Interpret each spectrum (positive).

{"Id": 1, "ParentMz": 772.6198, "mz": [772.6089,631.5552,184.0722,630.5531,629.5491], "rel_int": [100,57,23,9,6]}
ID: Unknown. Retention 425 s.

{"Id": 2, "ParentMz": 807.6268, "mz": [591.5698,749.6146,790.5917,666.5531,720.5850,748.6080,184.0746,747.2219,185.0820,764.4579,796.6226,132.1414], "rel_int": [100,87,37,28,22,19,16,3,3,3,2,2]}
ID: Not annotated. Retention 418 s.

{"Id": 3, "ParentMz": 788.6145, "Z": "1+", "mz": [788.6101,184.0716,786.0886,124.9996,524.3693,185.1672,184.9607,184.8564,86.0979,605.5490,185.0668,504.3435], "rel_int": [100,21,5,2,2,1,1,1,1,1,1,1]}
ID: Lipid: PC 36:1 (C44H86NO8P, [M+H]+). Retention 428 s.

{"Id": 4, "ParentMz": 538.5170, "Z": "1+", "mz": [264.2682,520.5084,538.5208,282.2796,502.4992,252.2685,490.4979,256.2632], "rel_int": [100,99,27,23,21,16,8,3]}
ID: Fragments are those of a ceramide. Mass fits Cer 18:1;O2/16:0, C34H67NO3, as [M+H]+. Retention 404 s.

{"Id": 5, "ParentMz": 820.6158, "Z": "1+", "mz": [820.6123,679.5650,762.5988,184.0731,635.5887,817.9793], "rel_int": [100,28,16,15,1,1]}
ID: ether phosphatidylcholine; PC O-40:6; C48H86NO7P; [M+H]+. Retention 420 s.

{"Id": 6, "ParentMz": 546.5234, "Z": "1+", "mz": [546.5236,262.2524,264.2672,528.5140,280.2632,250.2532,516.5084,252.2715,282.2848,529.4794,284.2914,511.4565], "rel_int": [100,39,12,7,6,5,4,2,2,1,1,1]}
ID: Lipid: Cer 36:2;O2 (C36H69NO3, [M+H-H2O]+). Sum composition; the individual chains are not resolved. Retention 417 s.

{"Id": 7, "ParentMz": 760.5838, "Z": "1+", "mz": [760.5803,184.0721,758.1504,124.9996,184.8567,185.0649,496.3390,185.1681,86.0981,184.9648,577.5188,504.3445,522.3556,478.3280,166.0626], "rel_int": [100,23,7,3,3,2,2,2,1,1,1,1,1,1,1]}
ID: phosphatidylcholine; PC 34:1; C42H82NO8P; [M+H]+. Retention 393 s.

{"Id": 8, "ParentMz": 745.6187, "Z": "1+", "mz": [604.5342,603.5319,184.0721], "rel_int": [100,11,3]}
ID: C42H86N2O6P+; most likely C42H85N2O6P as [M+H]+. No structure assigned. Retention 408 s.

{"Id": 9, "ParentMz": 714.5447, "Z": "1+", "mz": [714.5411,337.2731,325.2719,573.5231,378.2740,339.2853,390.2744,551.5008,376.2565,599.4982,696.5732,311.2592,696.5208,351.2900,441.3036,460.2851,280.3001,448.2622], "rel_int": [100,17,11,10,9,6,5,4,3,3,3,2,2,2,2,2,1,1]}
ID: C40H77NO7P+; most likely C40H76NO7P as [M+H]+. No structure assigned. Retention 415 s.

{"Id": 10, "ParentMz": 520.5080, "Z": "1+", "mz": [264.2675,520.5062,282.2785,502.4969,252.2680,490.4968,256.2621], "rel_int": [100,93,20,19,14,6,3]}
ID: The ion is C34H66NO2+. Possibly an in-source product of scan 4. Retention 406 s.

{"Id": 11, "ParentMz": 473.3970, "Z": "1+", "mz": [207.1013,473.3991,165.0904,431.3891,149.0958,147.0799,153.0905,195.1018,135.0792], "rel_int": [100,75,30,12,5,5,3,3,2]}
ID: alpha-TOCHOPHERYL ACETATE, C31H52O3, [M+H]+, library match (level 2). SMILES CC(=O)Oc1c(C)c(C)c2c(c1C)CCC(C)(CCCC(C)CCCC(C)CCCC(C)C)O2 Chain, branch and double-bond positions are not determined. Retention 427 s.

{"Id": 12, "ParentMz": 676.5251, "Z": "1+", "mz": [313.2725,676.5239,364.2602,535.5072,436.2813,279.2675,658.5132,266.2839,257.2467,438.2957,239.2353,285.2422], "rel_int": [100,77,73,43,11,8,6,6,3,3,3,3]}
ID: Tentative: PE O-32:1 (C37H74NO7P, [M+H]+). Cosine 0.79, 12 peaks. Retention 417 s.

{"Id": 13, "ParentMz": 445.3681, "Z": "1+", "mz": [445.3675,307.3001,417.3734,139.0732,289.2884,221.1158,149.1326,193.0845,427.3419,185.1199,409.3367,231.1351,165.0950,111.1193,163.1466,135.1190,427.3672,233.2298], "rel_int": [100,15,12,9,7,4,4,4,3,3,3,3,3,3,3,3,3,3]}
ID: The ion is C29H49O3+. Retention 414 s.
Chance of each structure for C29H48O3 [M+H]+: CC(=CCC1=C(C)C(=O)C2(C)OC2(C)C1=O)CCCC(C)CCCC(C)CCCC(C)C (0.06); Cc1c(C)c2c(c(C=O)c1O)CCC(C)(CCCC(C)CCCC(C)CCCC(C)C)O2 (0.04); none of these (0.90)

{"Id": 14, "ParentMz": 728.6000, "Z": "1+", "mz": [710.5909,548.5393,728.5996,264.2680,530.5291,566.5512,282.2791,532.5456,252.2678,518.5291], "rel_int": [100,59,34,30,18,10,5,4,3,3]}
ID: C42H82NO8+; most likely C42H81NO8 as [M+H]+. No structure assigned. Retention 404 s.

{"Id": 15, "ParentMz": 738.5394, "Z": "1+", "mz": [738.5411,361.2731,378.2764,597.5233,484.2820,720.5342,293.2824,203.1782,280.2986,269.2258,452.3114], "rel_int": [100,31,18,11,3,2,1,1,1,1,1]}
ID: C42H77NO7P+; most likely C42H76NO7P as [M+H]+. No structure assigned. Retention 412 s.

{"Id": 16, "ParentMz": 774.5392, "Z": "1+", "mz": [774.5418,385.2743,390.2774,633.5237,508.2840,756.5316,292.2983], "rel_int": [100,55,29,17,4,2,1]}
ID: C45H77NO7P+; most likely C45H76NO7P as [M+H]+. No structure assigned. Retention 397 s.

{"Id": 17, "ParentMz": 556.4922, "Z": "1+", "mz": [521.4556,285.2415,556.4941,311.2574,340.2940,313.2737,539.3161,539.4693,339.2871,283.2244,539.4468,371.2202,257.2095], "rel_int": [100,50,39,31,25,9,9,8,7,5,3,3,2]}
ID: Head-group and chain ions give diacylglycerol: DG 14:0_16:1, C33H62O5, [M+NH4]+. Retention 412 s.

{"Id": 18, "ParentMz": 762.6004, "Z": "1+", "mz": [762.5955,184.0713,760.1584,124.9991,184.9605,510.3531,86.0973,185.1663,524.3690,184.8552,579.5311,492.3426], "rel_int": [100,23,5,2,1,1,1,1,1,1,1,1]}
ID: Fragments are those of a phosphatidylcholine. Mass fits PC 34:0, C42H84NO8P, as [M+H]+. Retention 425 s.

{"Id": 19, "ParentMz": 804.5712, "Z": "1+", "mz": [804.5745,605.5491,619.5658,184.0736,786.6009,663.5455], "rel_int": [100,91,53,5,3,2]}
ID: PS 37:1, C43H82NO10P, [M+H]+; phosphatidylserine by its class-specific fragments. Retention 400 s.

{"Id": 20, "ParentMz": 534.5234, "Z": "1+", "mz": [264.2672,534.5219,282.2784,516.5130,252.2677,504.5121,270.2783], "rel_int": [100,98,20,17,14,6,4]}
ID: The ion is C35H68NO2+. Retention 424 s.

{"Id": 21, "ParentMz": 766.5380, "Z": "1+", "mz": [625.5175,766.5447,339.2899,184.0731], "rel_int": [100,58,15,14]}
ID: Precursor ion composition C43H77NO8P+; no structure assigned. Retention 384 s.

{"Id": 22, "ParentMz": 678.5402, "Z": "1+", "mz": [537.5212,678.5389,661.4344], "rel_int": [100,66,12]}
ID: The ion is C37H77NO7P+. Retention 422 s.

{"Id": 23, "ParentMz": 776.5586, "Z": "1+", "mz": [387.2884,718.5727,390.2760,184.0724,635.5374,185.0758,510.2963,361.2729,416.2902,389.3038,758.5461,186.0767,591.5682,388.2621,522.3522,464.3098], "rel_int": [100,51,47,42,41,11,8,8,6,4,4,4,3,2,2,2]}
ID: The ion is C45H79NO7P+. Retention 408 s.

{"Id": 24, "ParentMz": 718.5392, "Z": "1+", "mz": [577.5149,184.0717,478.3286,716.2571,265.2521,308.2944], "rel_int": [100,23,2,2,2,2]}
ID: The ion is C39H77NO8P+. Retention 407 s.

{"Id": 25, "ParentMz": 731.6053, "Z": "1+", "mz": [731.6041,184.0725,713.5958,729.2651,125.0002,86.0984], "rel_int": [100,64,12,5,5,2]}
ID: sphingomyelin; SM 36:1;O2; C41H83N2O6P; [M+H]+. Retention 384 s.

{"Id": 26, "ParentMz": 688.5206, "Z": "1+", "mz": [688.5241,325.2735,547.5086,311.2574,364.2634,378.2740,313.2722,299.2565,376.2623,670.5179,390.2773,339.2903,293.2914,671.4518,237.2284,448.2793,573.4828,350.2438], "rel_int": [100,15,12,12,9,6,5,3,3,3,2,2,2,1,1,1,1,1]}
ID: C38H75NO7P+; most likely C38H74NO7P as [M+H]+. No structure assigned. Retention 409 s.

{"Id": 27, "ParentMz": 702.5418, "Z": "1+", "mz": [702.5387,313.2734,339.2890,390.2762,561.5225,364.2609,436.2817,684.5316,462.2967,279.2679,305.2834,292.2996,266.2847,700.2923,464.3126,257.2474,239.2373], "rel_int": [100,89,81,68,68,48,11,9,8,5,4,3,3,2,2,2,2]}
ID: C39H77NO7P+; most likely C39H76NO7P as [M+H]+. No structure assigned. Retention 422 s.

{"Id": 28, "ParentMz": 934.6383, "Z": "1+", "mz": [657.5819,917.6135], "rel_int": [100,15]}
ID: phosphatidylinositol; PI 40:3; C49H89O13P; [M+NH4]+. Only the total of carbons and double bonds is known. Retention 406 s.

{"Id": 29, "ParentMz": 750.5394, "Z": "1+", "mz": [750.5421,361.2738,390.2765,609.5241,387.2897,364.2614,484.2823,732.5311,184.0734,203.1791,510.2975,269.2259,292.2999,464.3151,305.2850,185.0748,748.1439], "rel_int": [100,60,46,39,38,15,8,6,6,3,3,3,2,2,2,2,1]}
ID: The ion is C43H77NO7P+. Retention 404 s.

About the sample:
Study design: Glioblastoma stem-like cells (GSC 8-11) were transduced with lentiviral shRNA against ACADM (two hairpins) or a scrambled control to see how lipid levels change when ACADM is knocked down. Each sample was split into four replicates for lipidomics.
Run type: pooled QC
Dataset: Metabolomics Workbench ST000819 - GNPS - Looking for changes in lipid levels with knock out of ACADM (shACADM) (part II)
